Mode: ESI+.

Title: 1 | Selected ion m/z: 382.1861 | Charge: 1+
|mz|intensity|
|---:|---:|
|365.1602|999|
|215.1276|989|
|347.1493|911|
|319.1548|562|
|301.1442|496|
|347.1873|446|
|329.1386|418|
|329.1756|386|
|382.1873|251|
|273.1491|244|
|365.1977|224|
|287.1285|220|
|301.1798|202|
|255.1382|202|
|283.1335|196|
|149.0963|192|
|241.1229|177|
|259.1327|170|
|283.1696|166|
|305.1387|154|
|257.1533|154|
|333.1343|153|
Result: Assigned ions: 365.1602 C19H25O7+, 347.1493 C19H23O6+, 215.1276 C11H19O4+. Ion C19H28NO7+, likely [M+NH4]+ of C19H24O7; structure open. Elutes at 376 s.

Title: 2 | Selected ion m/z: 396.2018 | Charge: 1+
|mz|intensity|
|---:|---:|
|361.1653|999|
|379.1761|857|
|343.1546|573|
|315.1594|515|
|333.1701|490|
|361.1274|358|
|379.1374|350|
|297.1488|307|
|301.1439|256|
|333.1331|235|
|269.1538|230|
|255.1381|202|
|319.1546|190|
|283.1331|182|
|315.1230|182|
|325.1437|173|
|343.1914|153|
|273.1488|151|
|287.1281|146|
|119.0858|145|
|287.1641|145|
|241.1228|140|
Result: Assigned ions: 379.1761 C20H27O7+, 361.1653 C20H25O6+, 343.1546 C20H23O5+, 333.1701 C19H25O5+, 315.1594 C19H23O4+, 297.1488 C19H21O3+. Ion C20H30NO7+, likely [M+NH4]+ of C20H26O7; structure open. Elutes at 373 s.

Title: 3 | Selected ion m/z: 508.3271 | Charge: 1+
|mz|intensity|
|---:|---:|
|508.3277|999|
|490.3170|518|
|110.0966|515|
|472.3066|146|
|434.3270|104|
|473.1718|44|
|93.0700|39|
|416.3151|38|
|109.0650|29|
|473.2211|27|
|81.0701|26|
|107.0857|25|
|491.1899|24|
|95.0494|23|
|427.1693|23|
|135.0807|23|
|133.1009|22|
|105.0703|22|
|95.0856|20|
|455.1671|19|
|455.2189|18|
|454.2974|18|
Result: Composition C28H46NO7+; not identified further. Elutes at 372 s.

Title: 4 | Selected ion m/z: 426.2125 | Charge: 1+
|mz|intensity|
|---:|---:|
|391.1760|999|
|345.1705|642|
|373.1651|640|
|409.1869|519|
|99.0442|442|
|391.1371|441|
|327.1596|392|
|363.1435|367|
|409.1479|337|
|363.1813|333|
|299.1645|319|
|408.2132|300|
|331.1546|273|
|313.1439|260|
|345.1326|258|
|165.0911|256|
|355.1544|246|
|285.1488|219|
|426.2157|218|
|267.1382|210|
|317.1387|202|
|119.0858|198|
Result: Ion C21H32NO8+, likely [M+NH4]+ of C21H28O8; structure open. Elutes at 364 s.

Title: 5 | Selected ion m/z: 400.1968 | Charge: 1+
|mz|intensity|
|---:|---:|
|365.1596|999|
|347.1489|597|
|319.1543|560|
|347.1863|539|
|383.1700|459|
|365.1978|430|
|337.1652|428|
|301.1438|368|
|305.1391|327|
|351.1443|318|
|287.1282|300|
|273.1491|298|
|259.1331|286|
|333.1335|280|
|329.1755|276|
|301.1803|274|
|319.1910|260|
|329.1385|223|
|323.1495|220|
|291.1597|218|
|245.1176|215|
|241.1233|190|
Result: Fragments: 365.1596 C19H25O7+, 347.1489 C19H23O6+, 319.1543 C18H23O5+. Ion C19H30NO8+, likely [M+NH4]+ of C19H26O8; structure open. Elutes at 376 s.

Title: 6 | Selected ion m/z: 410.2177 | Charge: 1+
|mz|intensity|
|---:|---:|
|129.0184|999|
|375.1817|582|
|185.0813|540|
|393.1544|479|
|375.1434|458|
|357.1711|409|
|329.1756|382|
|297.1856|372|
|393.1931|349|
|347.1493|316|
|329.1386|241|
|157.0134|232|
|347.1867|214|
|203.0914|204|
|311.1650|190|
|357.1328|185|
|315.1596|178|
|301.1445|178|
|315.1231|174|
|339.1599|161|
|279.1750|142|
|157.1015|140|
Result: Assigned ions: 375.1817 C21H27O6+, 357.1711 C21H25O5+, 185.0813 C9H13O4+, 129.0184 C5H5O4+. Ion C21H32NO7+, likely [M+NH4]+ of C21H28O7; structure open. Elutes at 393 s.

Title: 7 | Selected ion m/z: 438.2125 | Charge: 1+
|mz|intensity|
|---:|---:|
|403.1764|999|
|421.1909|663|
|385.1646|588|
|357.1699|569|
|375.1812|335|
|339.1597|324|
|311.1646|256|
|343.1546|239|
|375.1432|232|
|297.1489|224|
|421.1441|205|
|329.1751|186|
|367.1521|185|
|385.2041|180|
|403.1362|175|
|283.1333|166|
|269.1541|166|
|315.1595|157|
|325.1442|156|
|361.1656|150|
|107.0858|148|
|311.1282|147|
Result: Main product ions: 403.1764 C22H27O7+, 385.1646 C22H25O6+, 375.1812 C21H27O6+, 357.1699 C21H25O5+, 339.1597 C21H23O4+, 311.1646 C20H23O3+. Ion C22H32NO8+, likely [M+NH4]+ of C22H28O8; structure open. Elutes at 378 s.

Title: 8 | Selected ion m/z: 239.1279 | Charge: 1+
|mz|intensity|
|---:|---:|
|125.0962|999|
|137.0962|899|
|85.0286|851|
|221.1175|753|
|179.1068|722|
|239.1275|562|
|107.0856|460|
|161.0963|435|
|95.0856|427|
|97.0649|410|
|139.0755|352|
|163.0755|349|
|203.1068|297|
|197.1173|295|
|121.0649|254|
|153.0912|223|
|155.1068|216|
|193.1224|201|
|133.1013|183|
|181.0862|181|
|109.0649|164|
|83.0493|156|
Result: Main product ions: 137.0962 C9H13O+, 125.0962 C8H13O+, 85.0286 C4H5O2+. Ion C13H19O4+, likely [M+H]+ of C13H18O4; structure open. Elutes at 372 s.

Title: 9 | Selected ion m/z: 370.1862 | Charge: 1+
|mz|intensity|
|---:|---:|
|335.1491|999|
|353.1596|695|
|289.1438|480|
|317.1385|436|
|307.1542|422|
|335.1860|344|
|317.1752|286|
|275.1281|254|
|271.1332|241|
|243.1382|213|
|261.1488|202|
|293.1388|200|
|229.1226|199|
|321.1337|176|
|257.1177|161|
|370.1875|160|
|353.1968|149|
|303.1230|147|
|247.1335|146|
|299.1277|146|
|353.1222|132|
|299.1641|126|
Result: Peaks explained: 353.1596 C18H25O7+, 335.1491 C18H23O6+, 317.1385 C18H21O5+, 307.1542 C17H23O5+, 289.1438 C17H21O4+, 275.1281 C16H19O4+. Ion C18H28NO7+, likely [M+NH4]+ of C18H24O7; structure open. Elutes at 371 s.

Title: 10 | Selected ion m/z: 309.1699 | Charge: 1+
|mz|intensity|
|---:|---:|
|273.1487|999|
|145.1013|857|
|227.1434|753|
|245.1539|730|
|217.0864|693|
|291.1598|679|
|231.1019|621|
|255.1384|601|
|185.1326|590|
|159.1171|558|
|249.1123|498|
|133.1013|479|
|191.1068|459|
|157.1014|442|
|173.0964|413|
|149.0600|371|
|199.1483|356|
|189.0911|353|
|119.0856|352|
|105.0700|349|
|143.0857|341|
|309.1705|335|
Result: Main product ions: 273.1487 C17H21O3+, 245.1539 C16H21O2+, 227.1434 C16H19O+, 145.1013 C11H13+. Composition C17H25O5+; not identified further. Elutes at 390 s.

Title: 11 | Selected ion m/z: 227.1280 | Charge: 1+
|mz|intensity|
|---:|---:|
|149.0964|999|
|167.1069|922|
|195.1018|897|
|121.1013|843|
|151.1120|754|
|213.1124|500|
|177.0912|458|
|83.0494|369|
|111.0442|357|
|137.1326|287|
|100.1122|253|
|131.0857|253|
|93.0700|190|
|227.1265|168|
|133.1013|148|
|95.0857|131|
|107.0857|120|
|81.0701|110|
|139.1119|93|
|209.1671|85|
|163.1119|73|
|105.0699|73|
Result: Main product ions: 195.1018 C11H15O3+, 167.1069 C10H15O2+, 149.0964 C10H13O+, 121.1013 C9H13+. Ion C12H19O4+, likely [M+H]+ of C12H18O4; structure open. Elutes at 392 s.

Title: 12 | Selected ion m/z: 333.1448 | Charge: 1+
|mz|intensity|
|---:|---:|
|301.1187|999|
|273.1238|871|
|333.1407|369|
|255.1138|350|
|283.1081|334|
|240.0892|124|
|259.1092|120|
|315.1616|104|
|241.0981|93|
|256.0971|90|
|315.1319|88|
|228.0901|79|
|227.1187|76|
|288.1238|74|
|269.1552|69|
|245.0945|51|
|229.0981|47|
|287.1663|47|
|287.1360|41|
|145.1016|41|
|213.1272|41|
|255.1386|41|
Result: Fragment formulas: 301.1187 C16H17N2O4+, 273.1238 C15H17N2O3+. Ion C17H21N2O5+, likely [M+H]+ of C17H20N2O5; structure open. Elutes at 374 s.

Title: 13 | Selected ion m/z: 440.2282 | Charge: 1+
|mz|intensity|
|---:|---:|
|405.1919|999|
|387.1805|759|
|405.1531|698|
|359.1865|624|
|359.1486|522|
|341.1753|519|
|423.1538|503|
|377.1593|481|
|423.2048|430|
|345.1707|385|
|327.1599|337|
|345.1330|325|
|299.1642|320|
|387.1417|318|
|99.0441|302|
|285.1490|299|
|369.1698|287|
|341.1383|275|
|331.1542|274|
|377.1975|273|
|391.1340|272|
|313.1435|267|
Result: Assigned ions: 405.1919 C22H29O7+, 387.1805 C22H27O6+, 377.1593 C20H25O7+, 359.1865 C21H27O5+, 359.1486 C20H23O6+, 341.1753 C21H25O4+. Ion C22H34NO8+, likely [M+NH4]+ of C22H30O8; structure open. Elutes at 391 s.

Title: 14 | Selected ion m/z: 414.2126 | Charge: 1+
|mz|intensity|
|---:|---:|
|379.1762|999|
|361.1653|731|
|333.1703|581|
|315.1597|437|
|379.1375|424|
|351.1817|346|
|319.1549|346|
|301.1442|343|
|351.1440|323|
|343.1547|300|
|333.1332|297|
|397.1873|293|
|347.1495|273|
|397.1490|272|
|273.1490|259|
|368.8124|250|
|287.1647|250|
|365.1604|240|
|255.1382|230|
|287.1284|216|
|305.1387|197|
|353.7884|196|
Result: Fragments: 379.1762 C20H27O7+, 361.1653 C20H25O6+, 333.1703 C19H25O5+. Ion C20H32NO8+, likely [M+NH4]+ of C20H28O8; structure open. Elutes at 372 s.

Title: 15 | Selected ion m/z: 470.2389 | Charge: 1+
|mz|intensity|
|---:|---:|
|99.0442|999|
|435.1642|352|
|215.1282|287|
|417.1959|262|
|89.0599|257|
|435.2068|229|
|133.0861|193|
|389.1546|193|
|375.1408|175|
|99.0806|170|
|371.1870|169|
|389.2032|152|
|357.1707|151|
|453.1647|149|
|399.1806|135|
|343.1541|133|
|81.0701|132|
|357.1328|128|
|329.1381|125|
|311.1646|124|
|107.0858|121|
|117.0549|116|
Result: Fragment formulas: 215.1282 C11H19O4+, 99.0442 C5H7O2+. Ion C23H36NO9+, likely [M+NH4]+ of C23H32O9; structure open. Elutes at 391 s.

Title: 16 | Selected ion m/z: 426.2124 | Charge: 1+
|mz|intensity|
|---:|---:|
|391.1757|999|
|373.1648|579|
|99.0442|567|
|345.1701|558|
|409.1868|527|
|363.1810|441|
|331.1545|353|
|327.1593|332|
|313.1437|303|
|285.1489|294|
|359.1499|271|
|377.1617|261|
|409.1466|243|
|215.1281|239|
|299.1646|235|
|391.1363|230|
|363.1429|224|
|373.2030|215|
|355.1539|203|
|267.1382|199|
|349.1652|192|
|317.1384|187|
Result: Main product ions: 391.1757 C21H27O7+, 373.1648 C21H25O6+. Ion C21H32NO8+, likely [M+NH4]+ of C21H28O8; structure open. Elutes at 388 s.

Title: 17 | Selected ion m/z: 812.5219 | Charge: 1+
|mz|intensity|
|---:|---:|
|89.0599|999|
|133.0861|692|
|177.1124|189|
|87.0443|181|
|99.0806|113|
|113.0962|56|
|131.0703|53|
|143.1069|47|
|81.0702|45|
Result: Assigned ions: 133.0861 C6H13O3+, 89.0599 C4H9O2+. Ion C36H78NO18+, likely [M+NH4]+ of C36H74O18; structure open. Likely class: Organooxygen compounds. Elutes at 363 s.
Candidates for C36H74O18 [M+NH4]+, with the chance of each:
CCC(COCCOCCOCCOCCOCCO)(COCCOCCOCCOCCOCCO)COCCOCCOCCOCCOCCO (0.30)
CCC(COCCOCCOCCOCCO)(COCCOCCOCCOCCO)COCCOCCOCCOCCOCCOCCOCCO (in silico) (0.05)
CCC(CO)(COCCOCCOCCOCCOCCOCCOCCO)COCCOCCOCCOCCOCCOCCOCCOCCO (in silico) (0.04)
other (0.61)

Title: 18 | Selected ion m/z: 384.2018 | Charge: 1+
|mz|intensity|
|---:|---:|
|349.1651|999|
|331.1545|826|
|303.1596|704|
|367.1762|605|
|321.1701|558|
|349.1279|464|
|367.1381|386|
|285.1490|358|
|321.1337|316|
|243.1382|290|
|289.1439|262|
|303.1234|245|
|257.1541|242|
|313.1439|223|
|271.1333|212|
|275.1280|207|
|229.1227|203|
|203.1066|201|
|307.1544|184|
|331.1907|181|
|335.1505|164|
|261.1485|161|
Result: Peaks explained: 349.1651 C19H25O6+, 331.1545 C19H23O5+. Ion C19H30NO7+, likely [M+NH4]+ of C19H26O7; structure open. Elutes at 368 s.

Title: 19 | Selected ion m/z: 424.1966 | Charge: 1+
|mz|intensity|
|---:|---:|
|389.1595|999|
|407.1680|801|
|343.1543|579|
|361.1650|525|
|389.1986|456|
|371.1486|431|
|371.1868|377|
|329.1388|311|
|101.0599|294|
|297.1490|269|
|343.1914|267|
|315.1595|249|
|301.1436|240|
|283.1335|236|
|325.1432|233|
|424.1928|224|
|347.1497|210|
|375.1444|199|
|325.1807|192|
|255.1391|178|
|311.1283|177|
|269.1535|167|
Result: Peaks explained: 389.1595 C21H25O7+, 371.1486 C21H23O6+, 361.1650 C20H25O6+, 343.1543 C20H23O5+. Ion C21H30NO8+, likely [M+NH4]+ of C21H26O8; structure open. Elutes at 386 s.

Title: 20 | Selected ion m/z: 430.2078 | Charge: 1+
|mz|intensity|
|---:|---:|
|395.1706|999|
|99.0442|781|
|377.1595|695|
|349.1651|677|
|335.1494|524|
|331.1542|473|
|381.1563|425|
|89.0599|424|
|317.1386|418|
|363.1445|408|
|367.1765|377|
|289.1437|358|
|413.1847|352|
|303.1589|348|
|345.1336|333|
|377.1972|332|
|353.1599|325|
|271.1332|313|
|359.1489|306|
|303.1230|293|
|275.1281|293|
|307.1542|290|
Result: Main product ions: 395.1706 C20H27O8+, 99.0442 C5H7O2+. Ion C20H32NO9+, likely [M+NH4]+ of C20H28O9; structure open. Elutes at 378 s.

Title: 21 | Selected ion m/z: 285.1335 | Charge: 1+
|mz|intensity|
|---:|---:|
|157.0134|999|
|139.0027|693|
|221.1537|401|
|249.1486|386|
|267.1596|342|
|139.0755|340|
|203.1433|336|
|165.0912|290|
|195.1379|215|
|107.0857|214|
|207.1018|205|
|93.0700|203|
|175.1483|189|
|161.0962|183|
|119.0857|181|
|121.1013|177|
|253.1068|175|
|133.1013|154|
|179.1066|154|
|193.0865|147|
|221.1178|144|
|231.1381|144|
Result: Main product ions: 195.1379 C12H19O2+, 165.0912 C10H13O2+, 157.0134 C6H5O5+, 139.0755 C8H11O2+. Ion C14H21O6+, likely [M+H]+ of C14H20O6; structure open. Elutes at 361 s.

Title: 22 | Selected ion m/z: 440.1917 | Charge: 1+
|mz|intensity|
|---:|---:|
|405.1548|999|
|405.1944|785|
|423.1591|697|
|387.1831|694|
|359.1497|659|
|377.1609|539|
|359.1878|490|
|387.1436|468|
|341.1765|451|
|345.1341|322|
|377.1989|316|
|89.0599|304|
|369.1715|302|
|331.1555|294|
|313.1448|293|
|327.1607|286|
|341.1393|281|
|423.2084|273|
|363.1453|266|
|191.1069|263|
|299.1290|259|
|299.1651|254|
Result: Ion C21H30NO9+, likely [M+NH4]+ of C21H26O9; structure open. Elutes at 368 s.

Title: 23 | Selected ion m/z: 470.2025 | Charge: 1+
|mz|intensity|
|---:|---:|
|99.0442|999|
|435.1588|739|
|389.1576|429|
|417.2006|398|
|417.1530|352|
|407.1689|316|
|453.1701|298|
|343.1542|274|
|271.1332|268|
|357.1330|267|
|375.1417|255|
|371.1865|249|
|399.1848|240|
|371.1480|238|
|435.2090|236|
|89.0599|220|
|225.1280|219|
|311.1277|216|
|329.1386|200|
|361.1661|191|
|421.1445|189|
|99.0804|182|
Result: Composition C22H32NO10+; not identified further. Elutes at 361 s.

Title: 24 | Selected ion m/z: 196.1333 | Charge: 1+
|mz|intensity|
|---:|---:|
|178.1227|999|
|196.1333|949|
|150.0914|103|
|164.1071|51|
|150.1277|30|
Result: Main product ions: 178.1227 C11H16NO+, 164.1071 C10H14NO+, 150.0914 C9H12NO+. Composition C11H18NO2+; not identified further. Elutes at 367 s.

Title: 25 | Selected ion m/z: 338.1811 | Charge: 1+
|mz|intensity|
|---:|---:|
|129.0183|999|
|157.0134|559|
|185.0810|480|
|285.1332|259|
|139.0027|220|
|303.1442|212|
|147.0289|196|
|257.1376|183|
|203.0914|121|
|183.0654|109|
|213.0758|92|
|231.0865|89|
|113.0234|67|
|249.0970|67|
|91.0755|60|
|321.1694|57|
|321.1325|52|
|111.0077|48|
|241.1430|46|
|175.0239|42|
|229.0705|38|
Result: Fragment formulas: 185.0810 C9H13O4+, 157.0134 C6H5O5+, 129.0183 C5H5O4+. Ion C14H28NO8+, likely [M+NH4]+ of C14H24O8; structure open. Likely class: Carboxylic acids and derivatives. Elutes at 369 s.

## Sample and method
Source given for the study: environmental samples
Acquired on: Q Exactive
Study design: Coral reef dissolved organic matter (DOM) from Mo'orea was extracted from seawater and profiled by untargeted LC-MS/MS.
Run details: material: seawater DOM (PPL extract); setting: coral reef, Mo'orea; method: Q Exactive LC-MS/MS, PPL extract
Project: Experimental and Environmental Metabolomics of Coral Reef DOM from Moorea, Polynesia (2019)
